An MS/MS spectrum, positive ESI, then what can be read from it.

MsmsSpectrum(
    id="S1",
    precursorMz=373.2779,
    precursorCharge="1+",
    ions={355.264: (999, "C24H35O2+ (loss of H2O)"), 330.124: 397, 356.267: 263, 213.164: (216, "C16H21+ (loss of C8H16O3)"), 213.066: 201, 227.180: (160, "C17H23+ (loss of C7H14O3)"), 254.203: (155, "C19H26+•"), 245.154: (147, "C16H21O2+ (loss of C8H16O)"), 199.148: (146, "C15H19+ (loss of C9H18O3)"), 211.148: (143, "C16H19+ (loss of C8H18O3)"), 227.143: (140, "C16H19O+ (loss of C8H18O2)"), 273.184: (121, "C18H25O2+ (loss of C6H12O)"), 185.072: 105, 199.086: 105, 209.133: 96, 227.083: 84, 230.117: 79, 331.128: 71, 241.195: (67, "C18H25+ (loss of C6H12O3)"), 226.160: 57, 185.133: (52, "C14H17+ (loss of C10H20O3)"), 209.072: 50, 337.253: (50, "C24H33O+ (loss of 2 H2O)"), 215.176: 49, 258.112: 49, 181.075: 48, 247.169: (48, "C16H23O2+ (loss of C8H14O)"), 145.101: (48, "C11H13+")}
)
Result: Ion formula C24H37O3+; adduct and structure open. Class: Steroids and steroid derivatives. Confidence 0.99. Observed at 29.0 min.

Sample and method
Mass spectrometer: maXis
Preparation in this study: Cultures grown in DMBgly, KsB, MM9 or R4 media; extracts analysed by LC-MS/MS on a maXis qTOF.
Medium: MM9
Run type: medium control
Title: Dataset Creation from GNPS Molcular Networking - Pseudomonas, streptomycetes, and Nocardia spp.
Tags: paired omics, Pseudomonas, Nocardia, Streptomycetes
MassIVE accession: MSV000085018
